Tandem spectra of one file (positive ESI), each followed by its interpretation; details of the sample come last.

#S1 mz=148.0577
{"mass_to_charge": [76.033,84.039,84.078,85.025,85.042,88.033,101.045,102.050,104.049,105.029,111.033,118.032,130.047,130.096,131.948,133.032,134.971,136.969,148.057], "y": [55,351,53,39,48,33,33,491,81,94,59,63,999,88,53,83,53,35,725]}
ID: Ion formula C3H11NNaO4+; adduct and structure open. This ion alone may not settle the call. Retention 0.3 min.
Assigned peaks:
- 130.047 = C3H9NNaO3+ (H2O lost)
- 148.057 = precursor

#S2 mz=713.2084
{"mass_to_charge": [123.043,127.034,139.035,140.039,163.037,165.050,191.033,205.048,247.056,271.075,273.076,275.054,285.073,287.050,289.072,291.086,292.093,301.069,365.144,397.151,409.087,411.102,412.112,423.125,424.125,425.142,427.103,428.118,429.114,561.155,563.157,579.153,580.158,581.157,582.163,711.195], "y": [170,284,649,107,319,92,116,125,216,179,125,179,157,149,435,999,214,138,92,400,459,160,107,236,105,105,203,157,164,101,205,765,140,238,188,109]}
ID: C35H37O16+; most likely C35H36O16 as [M+H]+. No structure assigned. Retention 2.3 min.
Assigned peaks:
- 123.043 = C7H7O2+
- 163.037 = C9H7O3+
- 191.033 = C10H7O4+
- 205.048 = C11H9O4+
- 271.075 = C19H11O2+
- 273.076 = C15H13O5+
- 275.054 = C14H11O6+
- 285.073 = C16H13O5+
- 289.072 = C15H13O6+
- 291.086 = C15H15O6+
- 301.069 = C16H13O6+
- 365.144 = C15H25O10+
- 397.151 = C19H25O9+
- 409.087 = C22H17O8+
- 411.102 = C22H19O8+
- 425.142 = C20H25O10+
- 429.114 = C22H21O9+
- 579.153 = C30H27O12+

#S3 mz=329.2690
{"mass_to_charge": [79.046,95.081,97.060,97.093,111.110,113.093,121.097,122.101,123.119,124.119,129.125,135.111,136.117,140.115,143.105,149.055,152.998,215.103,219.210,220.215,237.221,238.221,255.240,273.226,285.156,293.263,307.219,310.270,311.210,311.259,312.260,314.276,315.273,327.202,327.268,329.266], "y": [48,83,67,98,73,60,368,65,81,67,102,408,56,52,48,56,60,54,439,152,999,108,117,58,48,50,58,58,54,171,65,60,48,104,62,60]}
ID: Ion formula C19H37O4+; adduct and structure open. Retention 5.0 min.
Assigned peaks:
- 143.105 = C8H15O2+
- 219.210 = C16H27+
- 237.221 = C16H29O+ (C3H8O3 lost)
- 311.259 = C19H35O3+ (H2O lost)
- 329.266 = precursor

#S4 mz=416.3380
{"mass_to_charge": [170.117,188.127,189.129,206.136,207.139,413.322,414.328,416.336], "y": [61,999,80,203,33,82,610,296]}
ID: C23H46NO5+; most likely C23H45NO5 as [M+H]+. No structure assigned. Class: Fatty Acyls. Retention 5.1 min.
Assigned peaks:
- 170.117 = C9H16NO2+
- 188.127 = C9H18NO3+
- 206.136 = C9H20NO4+
- 416.336 = precursor
Structure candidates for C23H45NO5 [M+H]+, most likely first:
- CCCCCCCCCCCCCC(=O)OCCCNC(=O)C(O)C(C)(C)CO (in silico) 0.20
- not listed 0.80

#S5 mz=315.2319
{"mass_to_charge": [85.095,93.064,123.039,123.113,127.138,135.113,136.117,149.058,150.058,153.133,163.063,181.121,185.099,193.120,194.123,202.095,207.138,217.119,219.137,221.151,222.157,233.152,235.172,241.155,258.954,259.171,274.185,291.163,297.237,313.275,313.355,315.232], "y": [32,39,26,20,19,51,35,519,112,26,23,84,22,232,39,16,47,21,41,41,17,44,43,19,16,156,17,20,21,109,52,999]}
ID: Ion formula C21H31O2+; adduct and structure open. Retention 5.2 min.
Assigned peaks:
- 149.058 = C9H9O2+
- 181.121 = C11H17O2+
- 193.120 = C12H17O2+
- 207.138 = C13H19O2+
- 217.119 = C14H17O2+ (C7H14 lost)
- 219.137 = C14H19O2+ (C7H12 lost)
- 221.151 = C14H21O2+ (C7H10 lost)
- 233.152 = C15H21O2+ (C6H10 lost)
- 259.171 = C17H23O2+ (C4H8 lost)
- 315.232 = precursor
Structure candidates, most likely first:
- Cannabichromene, CCCCCc1cc(O)c2c(c1)OC(C)(CCC=C(C)C)C=C2 as [M+H]+ 0.10
- 2-methyl-2-(4-methylpent-3-enyl)-5-pentylchromen-7-ol, CCCCCc1cc(O)cc2c1C=CC(C)(CCC=C(C)C)O2 as [M+H]+ 0.08
- Isotetrahydrocannabinol, C=C(C)C1CCC2(C)CC1c1c(O)cc(CCCCC)cc1O2 as [M+H]+ 0.08
- CCCCCc1cc(O)c(C2C=C(C)CCC2C(C)(C)O)c(O)c1 as [M+H-H2O]+ 0.08
- delta9-Tetrahydrocannabinol, CCCCCc1cc(O)c2c(c1)OC(C)(C)C1CCC(C)=CC21 as [M+H]+ 0.06
- not listed 0.60

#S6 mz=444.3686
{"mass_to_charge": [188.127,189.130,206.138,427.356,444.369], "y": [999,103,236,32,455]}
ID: C25H50NO5+; most likely C25H49NO5 as [M+H]+. No structure assigned. Class: Fatty Acyls. Retention 5.4 min.
Assigned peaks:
- 188.127 = C9H18NO3+
- 206.138 = C9H20NO4+
- 444.369 = precursor
Structure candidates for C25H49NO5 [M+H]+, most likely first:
- CCCCCCCCCCCCCCCC(=O)OCCCNC(=O)C(O)C(C)(C)CO (in silico) 0.21
- CCCCCCCCCCCCCCCC(=O)OCC(C)(C)C(O)C(=O)NCCCO 0.06
- not listed 0.73

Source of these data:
Sample origin: Homo sapiens
Mass spectrometer: maXis
Clinical group: healthy
Material: skin
Title: DrugMetabolism
Tags: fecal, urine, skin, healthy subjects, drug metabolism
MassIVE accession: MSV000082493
